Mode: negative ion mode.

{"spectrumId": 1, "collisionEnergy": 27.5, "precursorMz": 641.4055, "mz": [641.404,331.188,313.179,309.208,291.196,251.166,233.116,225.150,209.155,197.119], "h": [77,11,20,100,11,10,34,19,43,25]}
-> Unknown.

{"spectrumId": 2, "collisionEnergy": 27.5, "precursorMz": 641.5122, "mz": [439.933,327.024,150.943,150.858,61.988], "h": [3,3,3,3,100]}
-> Unassigned.

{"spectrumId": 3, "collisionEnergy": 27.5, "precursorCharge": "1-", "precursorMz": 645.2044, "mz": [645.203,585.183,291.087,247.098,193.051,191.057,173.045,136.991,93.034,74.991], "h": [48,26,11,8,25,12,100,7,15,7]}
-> Ion formula C28H37O17-; adduct and structure open. Confidence 0.94.
Fragment ions: 93.034 C6H5O-; 173.045 C7H9O5-; 191.057 C7H11O6-; 193.051 C10H9O4-; 247.098 C14H15O4-; 291.087 C15H15O6-; 585.183 C26H33O15-; 645.203 precursor

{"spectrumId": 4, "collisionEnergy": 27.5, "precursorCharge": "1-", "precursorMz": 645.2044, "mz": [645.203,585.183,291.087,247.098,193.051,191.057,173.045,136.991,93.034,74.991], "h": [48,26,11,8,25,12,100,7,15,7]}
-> Ion formula C28H37O17-; adduct and structure open. Likely class: Organooxygen compounds. Confidence 0.94.
Fragment ions: 93.034 C6H5O-; 173.045 C7H9O5-; 191.057 C7H11O6-; 193.051 C10H9O4-; 247.098 C14H15O4-; 291.087 C15H15O6-; 585.183 C26H33O15-; 645.203 precursor

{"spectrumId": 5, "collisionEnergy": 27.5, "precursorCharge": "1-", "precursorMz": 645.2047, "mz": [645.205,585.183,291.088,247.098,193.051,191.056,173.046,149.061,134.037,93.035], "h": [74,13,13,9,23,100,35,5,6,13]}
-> Ion formula C28H37O17-; adduct and structure open. Confidence 0.94.
Fragment ions: 93.035 C6H5O-; 149.061 C9H9O2-; 173.046 C7H9O5-; 191.056 C7H11O6-; 193.051 C10H9O4-; 247.098 C14H15O4-; 291.088 C15H15O6-; 585.183 C26H33O15-; 645.205 precursor

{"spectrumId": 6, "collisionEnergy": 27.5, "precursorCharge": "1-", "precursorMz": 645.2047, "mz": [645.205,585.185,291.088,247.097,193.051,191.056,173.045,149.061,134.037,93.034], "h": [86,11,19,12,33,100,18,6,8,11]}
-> Ion formula C28H37O17-; adduct and structure open. Confidence 0.94.
Fragment ions: 93.034 C6H5O-; 149.061 C9H9O2-; 173.045 C7H9O5-; 191.056 C7H11O6-; 193.051 C10H9O4-; 247.097 C14H15O4-; 291.088 C15H15O6-; 585.185 C26H33O15-; 645.205 precursor

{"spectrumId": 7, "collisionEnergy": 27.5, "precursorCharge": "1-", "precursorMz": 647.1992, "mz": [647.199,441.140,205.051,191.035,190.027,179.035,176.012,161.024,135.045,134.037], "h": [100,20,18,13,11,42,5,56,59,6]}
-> Ion formula C31H35O15-; adduct and structure open. Confidence 0.99.
Fragment ions: 135.045 C8H7O2-; 161.024 C9H5O3-; 179.035 C9H7O4-; 190.027 C10H6O4-•; 191.035 C10H7O4-; 205.051 C11H9O4-; 441.140 C20H25O11-; 647.199 precursor

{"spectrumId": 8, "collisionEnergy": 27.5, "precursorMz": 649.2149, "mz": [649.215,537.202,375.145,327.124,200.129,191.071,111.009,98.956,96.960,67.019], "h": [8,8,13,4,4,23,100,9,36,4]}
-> Unknown.

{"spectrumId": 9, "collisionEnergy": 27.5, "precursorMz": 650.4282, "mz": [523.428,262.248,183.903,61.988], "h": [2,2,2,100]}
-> Unassigned.

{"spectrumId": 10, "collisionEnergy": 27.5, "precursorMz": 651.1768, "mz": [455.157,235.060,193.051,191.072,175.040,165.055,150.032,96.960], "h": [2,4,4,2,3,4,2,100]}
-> No annotation.

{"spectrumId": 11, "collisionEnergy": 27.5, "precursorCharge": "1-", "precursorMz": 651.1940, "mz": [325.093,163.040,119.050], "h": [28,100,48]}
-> Ion formula C30H35O16-; adduct and structure open. Confidence 1.00.
Fragment ions: 119.050 C8H7O-; 163.040 C9H7O3-; 325.093 C15H17O8-

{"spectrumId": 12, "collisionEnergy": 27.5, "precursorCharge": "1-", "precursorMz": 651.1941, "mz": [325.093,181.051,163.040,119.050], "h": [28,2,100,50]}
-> Ion formula C30H35O16-; adduct and structure open. Confidence 1.00.
Fragment ions: 119.050 C8H7O-; 163.040 C9H7O3-; 325.093 C15H17O8-

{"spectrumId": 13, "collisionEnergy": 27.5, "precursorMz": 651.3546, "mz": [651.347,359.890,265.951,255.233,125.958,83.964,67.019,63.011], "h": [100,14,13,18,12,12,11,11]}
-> No annotation.

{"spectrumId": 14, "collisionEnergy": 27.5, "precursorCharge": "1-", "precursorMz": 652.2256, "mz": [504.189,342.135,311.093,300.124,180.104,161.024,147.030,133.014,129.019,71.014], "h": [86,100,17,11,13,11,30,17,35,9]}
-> Ion formula C30H38NO15-; adduct and structure open. Confidence 0.96.
Fragment ions: 71.014 C3H3O2-; 129.019 C5H5O4-; 133.014 C4H5O5-; 147.030 C5H7O5-; 161.024 C9H5O3-; 180.104 C10H14NO2-; 300.124 C17H18NO4-; 311.093 C18H15O5-; 342.135 C19H20NO5-; 504.189 C25H30NO10-

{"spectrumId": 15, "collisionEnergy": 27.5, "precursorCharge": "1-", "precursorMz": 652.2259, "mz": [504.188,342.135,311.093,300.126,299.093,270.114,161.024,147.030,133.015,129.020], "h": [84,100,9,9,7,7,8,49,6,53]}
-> Ion formula C30H38NO15-; adduct and structure open. Confidence 0.96.
Fragment ions: 129.020 C5H5O4-; 133.015 C4H5O5-; 147.030 C5H7O5-; 161.024 C9H5O3-; 270.114 C16H16NO3-; 299.093 C17H15O5-; 311.093 C18H15O5-; 342.135 C19H20NO5-; 504.188 C25H30NO10-

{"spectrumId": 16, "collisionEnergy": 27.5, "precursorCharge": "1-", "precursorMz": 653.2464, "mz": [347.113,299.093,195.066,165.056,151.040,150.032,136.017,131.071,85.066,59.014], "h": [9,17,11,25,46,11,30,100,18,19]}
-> Likely formula C31H42O15 ([M-H]-, ion C31H41O15-). Confidence 0.95.
Fragment ions: 59.014 C2H3O2-; 85.066 C5H9O-; 131.071 C6H11O3-; 136.017 C7H4O3-•; 150.032 C8H6O3-•; 151.040 C8H7O3-; 165.056 C9H9O3-; 195.066 C10H11O4-; 299.093 C17H15O5-; 347.113 C18H19O7-

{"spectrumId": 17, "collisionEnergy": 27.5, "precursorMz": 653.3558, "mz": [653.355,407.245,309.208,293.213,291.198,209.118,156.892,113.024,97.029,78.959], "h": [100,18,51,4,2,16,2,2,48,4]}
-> No annotation.

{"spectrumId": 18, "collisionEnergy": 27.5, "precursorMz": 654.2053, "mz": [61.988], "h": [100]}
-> No annotation.

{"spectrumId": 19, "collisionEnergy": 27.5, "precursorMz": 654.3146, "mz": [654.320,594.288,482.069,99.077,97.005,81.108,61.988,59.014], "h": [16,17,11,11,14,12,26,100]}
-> Not annotated.

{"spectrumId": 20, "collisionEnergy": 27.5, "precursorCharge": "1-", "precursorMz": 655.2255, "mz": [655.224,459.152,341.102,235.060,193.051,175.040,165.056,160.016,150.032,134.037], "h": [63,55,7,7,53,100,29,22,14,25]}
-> Likely formula C30H40O16 ([M-H]-, ion C30H39O16-). Confidence 0.99.
Ranked candidates for C30H40O16 [M-H]-: COc1cc(C(O)C(CO)Oc2ccc(C=CC(=O)OCC(O)C(O)COC3OC(CO)C(O)C(O)C3O)cc2OC)ccc1O (in silico): 12%; something else: 88%
Fragment ions: 134.037 C8H6O2-•; 150.032 C8H6O3-•; 165.056 C9H9O3-; 175.040 C10H7O3-; 193.051 C10H9O4-; 235.060 C12H11O5-; 341.102 C19H17O6-; 459.152 C20H27O12-; 655.224 precursor

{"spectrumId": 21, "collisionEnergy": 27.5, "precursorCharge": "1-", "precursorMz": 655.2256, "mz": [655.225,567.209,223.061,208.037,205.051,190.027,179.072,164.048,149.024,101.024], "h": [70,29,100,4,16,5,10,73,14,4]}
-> Ion formula C30H39O16-; adduct and structure open. Confidence 0.96.
Fragment ions: 101.024 C4H5O3-; 149.024 C8H5O3-; 164.048 C9H8O3-•; 179.072 C10H11O3-; 205.051 C11H9O4-; 223.061 C11H11O5-; 567.209 C27H35O13-; 655.225 precursor

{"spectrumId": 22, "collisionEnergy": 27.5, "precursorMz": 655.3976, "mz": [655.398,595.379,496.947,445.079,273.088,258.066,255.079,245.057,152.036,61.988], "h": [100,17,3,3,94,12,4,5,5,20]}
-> Unassigned.

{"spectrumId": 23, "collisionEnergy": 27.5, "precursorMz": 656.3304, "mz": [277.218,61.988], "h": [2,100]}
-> Not annotated.

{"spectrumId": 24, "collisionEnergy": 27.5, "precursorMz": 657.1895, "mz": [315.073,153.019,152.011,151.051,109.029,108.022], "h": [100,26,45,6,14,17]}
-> Not annotated.

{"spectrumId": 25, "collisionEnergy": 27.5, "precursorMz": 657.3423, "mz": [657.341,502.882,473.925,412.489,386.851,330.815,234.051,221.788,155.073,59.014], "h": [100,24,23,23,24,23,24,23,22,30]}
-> No confident match or formula.

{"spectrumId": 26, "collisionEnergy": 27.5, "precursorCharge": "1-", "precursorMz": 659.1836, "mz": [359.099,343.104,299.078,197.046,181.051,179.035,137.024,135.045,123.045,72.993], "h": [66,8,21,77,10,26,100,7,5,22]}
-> Ion formula C28H35O18-; adduct and structure open. Confidence 0.98.
Fragment ions: 72.993 C2HO3-; 123.045 C7H7O2-; 135.045 C8H7O2-; 137.024 C7H5O3-; 179.035 C9H7O4-; 181.051 C9H9O4-; 197.046 C9H9O5-; 299.078 C13H15O8-; 343.104 C15H19O9-; 359.099 C15H19O10-

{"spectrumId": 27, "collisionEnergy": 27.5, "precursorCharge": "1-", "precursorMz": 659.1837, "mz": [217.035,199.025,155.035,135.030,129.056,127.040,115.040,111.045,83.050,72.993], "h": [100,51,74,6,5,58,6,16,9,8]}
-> Level 4: C28H36O18 | [M-H]-.
Fragment ions: 72.993 C2HO3-; 83.050 C5H7O-; 111.045 C6H7O2-; 115.040 C5H7O3-; 127.040 C6H7O3-; 129.056 C6H9O3-; 135.030 C4H7O5-; 155.035 C7H7O4-; 199.025 C8H7O6-; 217.035 C8H9O7-

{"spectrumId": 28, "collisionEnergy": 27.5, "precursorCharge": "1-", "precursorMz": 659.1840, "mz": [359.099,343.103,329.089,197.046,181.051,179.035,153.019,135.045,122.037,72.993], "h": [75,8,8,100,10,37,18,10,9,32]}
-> Likely formula C28H36O18 ([M-H]-, ion C28H35O18-). Confidence 0.95.
Fragment ions: 72.993 C2HO3-; 135.045 C8H7O2-; 153.019 C7H5O4-; 179.035 C9H7O4-; 181.051 C9H9O4-; 197.046 C9H9O5-; 329.089 C14H17O9-; 343.103 C15H19O9-; 359.099 C15H19O10-

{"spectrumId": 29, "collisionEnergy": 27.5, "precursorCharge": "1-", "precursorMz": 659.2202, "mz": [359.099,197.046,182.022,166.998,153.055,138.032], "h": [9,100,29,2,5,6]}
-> Ion formula C29H39O17-; adduct and structure open. Likely class: Tannins. Confidence 0.96.
Fragment ions: 153.055 C8H9O3-; 182.022 C8H6O5-•; 197.046 C9H9O5-; 359.099 C15H19O10-

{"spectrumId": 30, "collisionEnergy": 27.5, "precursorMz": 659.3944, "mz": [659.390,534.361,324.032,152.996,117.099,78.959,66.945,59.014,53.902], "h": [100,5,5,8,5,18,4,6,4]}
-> Not annotated.

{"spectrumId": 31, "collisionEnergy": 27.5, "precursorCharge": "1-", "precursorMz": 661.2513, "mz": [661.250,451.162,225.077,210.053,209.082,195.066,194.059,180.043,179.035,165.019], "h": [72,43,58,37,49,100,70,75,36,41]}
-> Ion C33H41O14-; neutral C33H42O14, RDBE 13; structure open.
Fragment ions: 165.019 C8H5O4-; 179.035 C9H7O4-; 180.043 C9H8O4-•; 194.059 C10H10O4-•; 195.066 C10H11O4-; 209.082 C11H13O4-; 210.053 C10H10O5-•; 225.077 C11H13O5-; 451.162 C22H27O10-; 661.250 precursor

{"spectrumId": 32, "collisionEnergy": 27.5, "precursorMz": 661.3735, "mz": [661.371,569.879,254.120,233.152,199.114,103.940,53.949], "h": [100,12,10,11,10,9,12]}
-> Unknown.

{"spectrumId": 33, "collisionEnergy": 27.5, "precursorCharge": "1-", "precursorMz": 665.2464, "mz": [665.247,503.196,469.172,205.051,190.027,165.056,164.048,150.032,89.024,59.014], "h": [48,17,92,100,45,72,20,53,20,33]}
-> Likely formula C32H42O15 ([M-H]-, ion C32H41O15-). Confidence 0.95.
Fragment ions: 59.014 C2H3O2-; 89.024 C3H5O3-; 150.032 C8H6O3-•; 164.048 C9H8O3-•; 165.056 C9H9O3-; 190.027 C10H6O4-•; 205.051 C11H9O4-; 469.172 C22H29O11-; 665.247 precursor

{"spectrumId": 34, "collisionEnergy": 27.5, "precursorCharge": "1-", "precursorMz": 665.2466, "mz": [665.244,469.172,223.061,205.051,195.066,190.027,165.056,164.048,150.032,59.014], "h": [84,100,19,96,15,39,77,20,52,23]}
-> Likely formula C32H42O15 ([M-H]-, ion C32H41O15-). Confidence 0.96.
Fragment ions: 59.014 C2H3O2-; 150.032 C8H6O3-•; 164.048 C9H8O3-•; 165.056 C9H9O3-; 190.027 C10H6O4-•; 195.066 C10H11O4-; 205.051 C11H9O4-; 223.061 C11H11O5-; 469.172 C22H29O11-; 665.244 precursor

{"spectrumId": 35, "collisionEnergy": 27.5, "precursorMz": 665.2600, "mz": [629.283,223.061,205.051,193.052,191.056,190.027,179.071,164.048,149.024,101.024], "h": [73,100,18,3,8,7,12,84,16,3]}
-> Unassigned.

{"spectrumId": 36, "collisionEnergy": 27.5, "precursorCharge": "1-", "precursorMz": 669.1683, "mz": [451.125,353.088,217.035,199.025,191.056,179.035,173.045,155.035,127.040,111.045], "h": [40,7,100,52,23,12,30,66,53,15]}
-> Ion formula C29H33O18-; adduct and structure open. Likely class: Organooxygen compounds. Confidence 0.90.
Fragment ions: 111.045 C6H7O2-; 127.040 C6H7O3-; 155.035 C7H7O4-; 173.045 C7H9O5-; 179.035 C9H7O4-; 191.056 C7H11O6-; 199.025 C8H7O6-; 217.035 C8H9O7-; 353.088 C16H17O9-; 451.125 C21H23O11-

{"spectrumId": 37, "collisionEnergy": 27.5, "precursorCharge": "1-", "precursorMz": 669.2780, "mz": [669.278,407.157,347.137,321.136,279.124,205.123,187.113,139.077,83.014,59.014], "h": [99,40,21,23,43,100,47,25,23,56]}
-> Ion formula C32H45O15-; adduct and structure open. Confidence 0.98.
Fragment ions: 59.014 C2H3O2-; 83.014 C4H3O2-; 139.077 C8H11O2-; 187.113 C13H15O-; 205.123 C13H17O2-; 279.124 C15H19O5-; 321.136 C17H21O6-; 407.157 C17H27O11-; 669.278 precursor

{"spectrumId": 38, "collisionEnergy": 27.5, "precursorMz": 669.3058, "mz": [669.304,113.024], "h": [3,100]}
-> Unassigned.

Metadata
Source given for the study: Coptis chinensis
Mass spectrometer: Q Exactive
Title: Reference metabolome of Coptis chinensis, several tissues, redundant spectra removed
